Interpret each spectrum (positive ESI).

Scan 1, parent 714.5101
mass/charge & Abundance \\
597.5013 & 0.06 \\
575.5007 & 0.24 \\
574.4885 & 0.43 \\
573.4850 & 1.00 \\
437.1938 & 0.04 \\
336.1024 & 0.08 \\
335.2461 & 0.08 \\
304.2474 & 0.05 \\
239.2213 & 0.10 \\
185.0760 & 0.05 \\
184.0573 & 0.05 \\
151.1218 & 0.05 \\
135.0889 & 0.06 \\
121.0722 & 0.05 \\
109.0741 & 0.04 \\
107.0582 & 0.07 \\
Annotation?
[M+H]+ of PE 34:3, C39H72NO8P (rule-based lipid annotation). Sum composition; the individual chains are not resolved. RT = 5.4 min.
Peaks: 597.5013 C36H70O4P+ | 575.5007 C37H67O4+ | 573.4850 C37H65O4+ | 304.2474 C16H34NO4+

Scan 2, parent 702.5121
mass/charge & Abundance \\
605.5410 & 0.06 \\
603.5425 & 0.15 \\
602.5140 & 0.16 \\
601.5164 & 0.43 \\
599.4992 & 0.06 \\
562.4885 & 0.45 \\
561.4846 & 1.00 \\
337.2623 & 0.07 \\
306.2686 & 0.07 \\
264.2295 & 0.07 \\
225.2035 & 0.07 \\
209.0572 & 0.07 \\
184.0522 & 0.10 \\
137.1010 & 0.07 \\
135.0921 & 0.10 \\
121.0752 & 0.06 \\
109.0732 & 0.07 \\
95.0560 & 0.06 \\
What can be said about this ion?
Level 3: PE 33:2 | C38H72NO8P | [M+H]+. Only the total of carbons and double bonds is known. RT = 6.4 min.
Peaks: 602.5140 C38H68NO4+ loss of H5O4P | 561.4846 C36H65O4+ | 209.0572 C7H14O5P+

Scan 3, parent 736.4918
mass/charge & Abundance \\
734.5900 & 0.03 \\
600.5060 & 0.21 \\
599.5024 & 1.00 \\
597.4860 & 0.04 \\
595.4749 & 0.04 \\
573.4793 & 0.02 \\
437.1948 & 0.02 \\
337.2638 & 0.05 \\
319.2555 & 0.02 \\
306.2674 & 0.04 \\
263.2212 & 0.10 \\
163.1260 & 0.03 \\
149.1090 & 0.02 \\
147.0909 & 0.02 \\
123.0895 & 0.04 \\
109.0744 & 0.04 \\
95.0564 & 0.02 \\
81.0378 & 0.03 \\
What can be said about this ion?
Lipid PE 34:3 (C39H72NO8P, [M+Na]+); chains and positions are not fixed. This ion alone may not settle the call. RT = 5.9 min.
Peaks: 599.5024 C37H68NaO4+ | 263.2212 C14H31O4+

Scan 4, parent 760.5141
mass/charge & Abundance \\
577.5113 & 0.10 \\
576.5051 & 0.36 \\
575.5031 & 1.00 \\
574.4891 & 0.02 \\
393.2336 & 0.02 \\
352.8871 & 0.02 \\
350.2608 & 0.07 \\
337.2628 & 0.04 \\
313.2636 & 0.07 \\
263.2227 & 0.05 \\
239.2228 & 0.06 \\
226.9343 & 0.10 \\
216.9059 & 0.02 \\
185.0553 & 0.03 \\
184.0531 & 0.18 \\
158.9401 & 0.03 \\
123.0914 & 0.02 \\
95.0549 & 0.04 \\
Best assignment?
Fragments are those of a phosphatidylserine. Mass fits PS 34:2, C40H74NO10P, as [M+H]+. RT = 9.2 min.
Peaks: 575.5031 C37H67O4+ | 263.2227 C14H31O4+

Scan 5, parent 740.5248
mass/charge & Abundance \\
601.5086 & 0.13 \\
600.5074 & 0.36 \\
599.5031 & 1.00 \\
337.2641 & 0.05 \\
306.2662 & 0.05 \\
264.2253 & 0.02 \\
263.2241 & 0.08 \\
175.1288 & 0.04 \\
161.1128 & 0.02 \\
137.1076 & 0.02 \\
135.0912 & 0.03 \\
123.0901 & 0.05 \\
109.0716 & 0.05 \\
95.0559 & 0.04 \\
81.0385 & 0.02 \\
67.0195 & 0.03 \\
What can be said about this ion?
[M+H]+ of PE 36:4, C41H74NO8P (rule-based lipid annotation). Sum composition; the individual chains are not resolved. RT = 5.4 min.
Peaks: 599.5031 C39H67O4+

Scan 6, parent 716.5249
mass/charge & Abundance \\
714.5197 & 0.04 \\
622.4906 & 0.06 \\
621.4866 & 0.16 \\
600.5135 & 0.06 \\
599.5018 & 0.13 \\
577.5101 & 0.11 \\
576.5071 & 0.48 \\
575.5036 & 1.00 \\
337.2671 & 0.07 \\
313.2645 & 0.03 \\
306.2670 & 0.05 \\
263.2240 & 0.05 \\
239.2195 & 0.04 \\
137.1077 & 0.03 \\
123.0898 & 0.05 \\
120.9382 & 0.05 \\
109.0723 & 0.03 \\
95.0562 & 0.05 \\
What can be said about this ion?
Level 3: PE 34:2 | C39H74NO8P | [M+H]+. Sum composition; the individual chains are not resolved. RT = 7.4 min.
Peaks: 621.4866 C34H70O7P+ loss of C5H5NO | 600.5135 C35H71NO4P+ | 575.5036 C37H67O4+

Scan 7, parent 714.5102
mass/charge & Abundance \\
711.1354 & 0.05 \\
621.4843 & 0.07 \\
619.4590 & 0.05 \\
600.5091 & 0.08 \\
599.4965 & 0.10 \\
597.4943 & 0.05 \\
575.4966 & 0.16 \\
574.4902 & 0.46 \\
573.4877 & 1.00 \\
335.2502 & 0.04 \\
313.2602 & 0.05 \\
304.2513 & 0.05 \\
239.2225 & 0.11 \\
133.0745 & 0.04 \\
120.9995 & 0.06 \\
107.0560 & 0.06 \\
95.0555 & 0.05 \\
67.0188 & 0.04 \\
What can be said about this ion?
PE 34:3, C39H72NO8P, [M+H]+; phosphatidylethanolamine by its class-specific fragments. Sum composition; the individual chains are not resolved. RT = 5.9 min.
Peaks: 621.4843 C34H70O7P+ loss of C5H3NO | 600.5091 C35H71NO4P+ | 573.4877 C37H65O4+ | 67.0188 C4H3O+

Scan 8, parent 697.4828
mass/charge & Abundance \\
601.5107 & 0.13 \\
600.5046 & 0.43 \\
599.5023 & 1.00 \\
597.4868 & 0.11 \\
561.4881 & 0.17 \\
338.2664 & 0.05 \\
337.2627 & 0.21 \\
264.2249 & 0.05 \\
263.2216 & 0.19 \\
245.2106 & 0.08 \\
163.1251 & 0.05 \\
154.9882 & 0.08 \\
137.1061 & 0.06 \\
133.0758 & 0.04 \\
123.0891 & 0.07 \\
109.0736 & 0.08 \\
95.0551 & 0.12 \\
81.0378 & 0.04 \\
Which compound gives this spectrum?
Ion C39H70O8P+, likely [M+H]+ of C39H69O8P; structure open. Class: Glycerophospholipids. RT = 6.2 min.
Peaks: 599.5023 C39H67O4+ loss of H3PO4 | 597.4868 C39H65O4+ loss of H5O4P | 561.4881 C36H65O4+ | 263.2216 C14H31O4+ | 245.2106 C14H29O3+

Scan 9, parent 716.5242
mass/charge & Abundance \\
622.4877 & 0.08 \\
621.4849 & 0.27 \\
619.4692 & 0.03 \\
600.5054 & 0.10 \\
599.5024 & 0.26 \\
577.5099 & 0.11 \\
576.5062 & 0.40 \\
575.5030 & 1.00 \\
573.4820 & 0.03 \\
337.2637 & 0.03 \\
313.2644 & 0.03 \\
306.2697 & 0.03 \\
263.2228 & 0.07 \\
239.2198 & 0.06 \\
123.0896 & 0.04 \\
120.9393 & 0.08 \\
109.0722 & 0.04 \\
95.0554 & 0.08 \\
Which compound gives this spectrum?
Fragments are those of a phosphatidylethanolamine. Mass fits PE 34:2, C39H74NO8P, as [M+H]+. RT = 6.8 min.
Peaks: 621.4849 C34H70O7P+ loss of C5H5NO | 575.5030 C37H67O4+ | 263.2228 C14H31O4+

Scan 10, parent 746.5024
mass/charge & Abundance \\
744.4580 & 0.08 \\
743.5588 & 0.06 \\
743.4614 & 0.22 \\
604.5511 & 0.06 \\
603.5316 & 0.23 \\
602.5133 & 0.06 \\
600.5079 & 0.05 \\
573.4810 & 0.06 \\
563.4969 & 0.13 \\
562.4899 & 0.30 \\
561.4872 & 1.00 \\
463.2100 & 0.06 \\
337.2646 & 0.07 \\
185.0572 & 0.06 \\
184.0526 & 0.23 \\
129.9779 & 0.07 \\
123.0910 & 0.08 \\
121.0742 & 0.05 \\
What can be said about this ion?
Fragments are those of a phosphatidylserine. Mass fits PS 33:2, C39H72NO10P, as [M+H]+. RT = 6.6 min.
Peaks: 602.5133 C38H68NO4+ | 561.4872 C36H65O4+ | 463.2100 C21H36O9P+ | 129.9779 C3NO5+

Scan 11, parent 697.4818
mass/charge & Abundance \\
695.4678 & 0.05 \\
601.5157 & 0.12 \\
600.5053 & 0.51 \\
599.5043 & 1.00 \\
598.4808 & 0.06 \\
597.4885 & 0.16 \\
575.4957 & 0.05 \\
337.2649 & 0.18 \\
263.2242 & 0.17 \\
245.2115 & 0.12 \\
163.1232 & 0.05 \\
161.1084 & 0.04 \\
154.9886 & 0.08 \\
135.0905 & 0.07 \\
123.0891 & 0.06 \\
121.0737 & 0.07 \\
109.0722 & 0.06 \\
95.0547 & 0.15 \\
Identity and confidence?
Ion C39H70O8P+, likely [M+H]+ of C39H69O8P; structure open. Class: Glycerophospholipids. RT = 6.8 min.
Peaks: 601.5157 C39H69O4+ loss of HO4P | 599.5043 C39H67O4+ loss of H3PO4 | 597.4885 C39H65O4+ loss of H5O4P | 245.2115 C14H29O3+ | 154.9886 C6H4O3P+

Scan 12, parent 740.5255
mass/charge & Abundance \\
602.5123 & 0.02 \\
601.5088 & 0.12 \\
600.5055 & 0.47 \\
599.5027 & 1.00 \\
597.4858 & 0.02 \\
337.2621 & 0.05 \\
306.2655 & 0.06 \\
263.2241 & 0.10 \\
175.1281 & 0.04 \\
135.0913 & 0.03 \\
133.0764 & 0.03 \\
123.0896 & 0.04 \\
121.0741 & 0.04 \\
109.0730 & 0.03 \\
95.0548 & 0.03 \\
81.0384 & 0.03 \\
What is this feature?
phosphatidylethanolamine; PE 36:4; C41H74NO8P; [M+H]+. RT = 6.0 min.
Peaks: 599.5027 C39H67O4+ | 306.2655 C16H36NO4+

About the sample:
Mass spectrometer: impact HD
Run details: run type: pooled QC
Project: Mount Pisgah Mushrooms 2019 Samples
